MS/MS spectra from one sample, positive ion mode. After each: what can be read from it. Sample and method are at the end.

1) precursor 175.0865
175.086 17 precursor
158.079 7
158.060 34 C10H8NO+
157.076 100 C10H9N2+
156.102 18
130.123 5
130.065 43 C9H8N+
118.065 76 C8H8N+
111.080 6
104.053 20
102.055 7
100.076 25
98.060 5 C5H8NO+
86.060 7 C4H8NO+
84.960 8
72.045 21 C3H6NO+
61.011 10
58.066 5
56.965 8
56.050 16 C3H6N+
Identity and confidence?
C10H11N2O+; most likely C10H10N2O as [M+H]+. No structure assigned. (p = 0.92). Retention 0.9 min.
Ranked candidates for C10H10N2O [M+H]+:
- 33% 2-amino-1-(1H-indol-3-yl)ethanone, NCC(=O)c1c[nH]c2ccccc12
- 67% none of these

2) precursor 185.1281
185.128 24 precursor
168.102 7 C9H14NO2+
166.086 6
162.007 5
143.997 6
138.102 6
138.091 6 C8H12NO+
126.091 100 C7H12NO+
126.055 15 C6H8NO2+
102.970 7
84.960 37
84.044 6 C4H6NO+
83.086 28 C6H11+
56.965 6
55.055 11 C4H7+
Annotation?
Ion formula C9H17N2O2+; adduct and structure open. This ion alone may not settle the call. (p = 0.94). Retention 1.4 min.

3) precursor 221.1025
221.103 15 precursor
211.028 9
193.017 11
175.087 7
174.985 4
137.046 100 C5H5N4O+
134.060 6 C8H8NO+
90.977 7
89.060 5
84.960 10
84.081 7 C5H10N+
56.965 9
Annotation?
C10H13N4O2+; most likely C10H12N4O2 as [M+H]+. No structure assigned. (p = 0.90). Retention 0.9 min.

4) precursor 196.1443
196.145 45 precursor
178.134 15 C10H16N3+
150.055 19
140.045 8
133.086 5
112.087 57 C5H10N3+
95.060 100 C5H7N2+
89.060 26
57.070 4 C4H9+
What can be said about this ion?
C10H18N3O+; most likely C10H17N3O as [M+H]+. No structure assigned. (p = 0.96). Retention 0.7 min.

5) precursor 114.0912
114.091 100 precursor
112.028 1
108.958 2
103.023 1
97.065 3 C6H9O+
96.081 4 C6H10N+
96.008 6
95.049 3
90.948 7
87.044 1
79.054 5 C6H7+
73.065 3 C4H9O+
72.937 17
72.081 13 C4H10N+
71.029 2
70.065 4 C4H8N+
70.029 9 C3H4NO+
69.070 25 C5H9+
68.050 5 C4H6N+
67.055 3 C5H7+
59.050 1 C3H7O+
56.965 11
55.055 3 C4H7+
Best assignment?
Ion formula C6H12NO+; adduct and structure open. Possibly formed in the source. (p = 1.00). Retention 0.8 min.

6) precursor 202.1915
202.193 15 precursor
185.165 17 C10H21N2O+
185.012 5
184.133 13
184.089 5
156.175 7
156.138 16 C9H18NO+
156.102 5
139.051 6
132.102 7
128.107 7 C7H14NO+
114.091 28 C6H12NO+
102.970 4
86.096 100 C5H12N+
84.960 18
84.081 6 C5H10N+
72.081 25 C4H10N+
70.065 6 C4H8N+
56.965 10
Which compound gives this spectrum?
C10H24N3O+; most likely C10H23N3O as [M+H]+. No structure assigned. (p = 0.94). Retention 0.8 min.
Ranked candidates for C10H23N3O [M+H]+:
- 11% N-[4-(4-aminobutylamino)butyl]acetamide, CC(=O)NCCCCNCCCCN
- 3% N-[3-(4-aminobutylamino)propyl]propanamide, CCC(=O)NCCCNCCCCN (in silico)
- 86% none of these

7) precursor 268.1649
268.165 100 precursor
250.153 6
250.107 3
244.935 8
228.053 4
224.176 11 C12H22N3O+
222.159 4 C12H20N3O+
205.098 5 C11H13N2O2+
195.112 4 C10H15N2O2+
178.086 6 C10H12NO2+
170.092 25 C7H12N3O2+
161.107 3 C10H13N2+
161.065 4
153.066 13 C7H9N2O2+
149.012 4
134.097 4 C9H12N+
126.103 22 C6H12N3+
124.087 3 C6H10N3+
122.071 3 C6H8N3+
120.081 3 C8H10N+
112.087 8 C5H10N3+
110.071 7 C5H8N3+
109.076 55 C6H9N2+
101.060 18 C5H9O2+
99.044 4 C5H7O2+
97.076 2 C5H9N2+
96.068 4
96.044 5 C5H6NO+
95.060 22 C5H7N2+
89.060 5
87.044 6 C4H7O2+
84.960 6
84.081 4 C5H10N+
72.081 3 C4H10N+
70.065 4 C4H8N+
56.965 5
What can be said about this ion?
C13H22N3O3+; most likely C13H21N3O3 as [M+H]+. No structure assigned. (p = 0.85). Retention 1.3 min.

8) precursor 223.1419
223.141 100 precursor
213.007 5
199.996 6
182.081 17
178.086 16
176.980 7
165.055 19
139.098 4
136.076 71 C8H10NO+
136.037 5 C5H7NNaO2+
119.049 3 C8H7O+
84.960 4
56.965 4
Identity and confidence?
C10H20N2NaO2+; most likely C10H20N2O2 as [M+Na]+. No structure assigned. This ion alone may not settle the call. (p = 0.91). Retention 1.1 min.

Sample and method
Organism or sample type: Homo sapiens
Instrument: Q Exactive
Study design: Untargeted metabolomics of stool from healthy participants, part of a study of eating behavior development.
Clinical group: healthy
Material: stool
Extract: ethanol-water (9:1)
Method: C18 RP-UHPLC, Q Exactive, positive mode
Study: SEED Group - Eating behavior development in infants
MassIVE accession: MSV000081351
